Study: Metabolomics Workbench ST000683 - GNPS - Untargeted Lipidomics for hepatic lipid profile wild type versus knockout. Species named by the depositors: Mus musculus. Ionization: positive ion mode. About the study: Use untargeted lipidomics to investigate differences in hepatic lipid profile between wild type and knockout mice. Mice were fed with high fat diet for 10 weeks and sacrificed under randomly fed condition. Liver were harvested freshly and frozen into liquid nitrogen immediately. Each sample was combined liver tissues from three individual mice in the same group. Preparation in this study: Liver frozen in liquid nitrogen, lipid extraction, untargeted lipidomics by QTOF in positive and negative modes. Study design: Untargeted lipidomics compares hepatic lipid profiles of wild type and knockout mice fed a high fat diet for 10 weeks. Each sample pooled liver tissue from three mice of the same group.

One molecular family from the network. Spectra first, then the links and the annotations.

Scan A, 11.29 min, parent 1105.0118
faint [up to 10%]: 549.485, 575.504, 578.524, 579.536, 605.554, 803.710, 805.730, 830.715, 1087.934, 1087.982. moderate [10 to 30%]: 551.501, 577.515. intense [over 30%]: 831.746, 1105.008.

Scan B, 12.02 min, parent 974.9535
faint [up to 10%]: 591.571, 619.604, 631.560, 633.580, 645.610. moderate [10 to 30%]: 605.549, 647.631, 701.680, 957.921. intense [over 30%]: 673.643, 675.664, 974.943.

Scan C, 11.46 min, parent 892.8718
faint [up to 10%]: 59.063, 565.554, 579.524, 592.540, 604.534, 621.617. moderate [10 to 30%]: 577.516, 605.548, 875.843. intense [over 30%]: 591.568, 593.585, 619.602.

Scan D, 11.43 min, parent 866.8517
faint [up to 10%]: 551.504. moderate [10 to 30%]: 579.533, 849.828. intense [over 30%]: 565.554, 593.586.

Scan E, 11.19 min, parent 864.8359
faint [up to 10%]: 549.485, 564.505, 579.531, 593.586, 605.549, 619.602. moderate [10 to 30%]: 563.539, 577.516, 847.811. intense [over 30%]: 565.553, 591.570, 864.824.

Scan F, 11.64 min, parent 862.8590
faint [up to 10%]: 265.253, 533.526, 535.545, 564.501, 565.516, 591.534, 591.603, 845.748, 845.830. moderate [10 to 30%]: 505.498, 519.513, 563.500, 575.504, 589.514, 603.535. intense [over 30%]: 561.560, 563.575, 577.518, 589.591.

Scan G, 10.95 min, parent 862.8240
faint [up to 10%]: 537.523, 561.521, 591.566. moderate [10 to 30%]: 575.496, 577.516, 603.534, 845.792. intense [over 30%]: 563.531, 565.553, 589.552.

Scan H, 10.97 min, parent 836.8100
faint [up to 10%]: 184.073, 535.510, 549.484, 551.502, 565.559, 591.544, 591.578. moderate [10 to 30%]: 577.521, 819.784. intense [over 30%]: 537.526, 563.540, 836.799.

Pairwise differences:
E to C: +28.036, +C2H4
H to E: +28.026, +C2H4
G to E: +2.012, +H2
E to D: +2.016, +H2
E to A: +240.176, +C14H24O3
F to E: +1.977, +O -CH2
C to B: +82.082, +C6H10

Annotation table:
E: Fragment formulas: 591.570 C39H75O3+, 565.553 C37H73O3+, 563.539 C37H71O3+. Ion formula probably C55H110NO5+.
C: Ion formula probably C57H114NO5+.
H: Ion formula probably C53H106NO5+.
G: Composition C55H108NO5+; not identified further. Likely class: Glycerolipids.
D: Ion formula probably C55H112NO5+.
A: CCCCCCCCC=CCCCCCCCC(=O)OC(CCCCCCCCC)CCCCCC(=O)OCC(COC(=O)CCCCCCCCCCCCCCC)OC(=O)CCCCCCCCCCCCCCC or a close isomer (C69H130O8, [M+NH4]+). Likely class: Glycerolipids.
F: Formula C56H108O4 ([M+NH4]+), rings plus double bonds: 3. No structure assigned.
B: Ion formula probably C63H124NO5+.
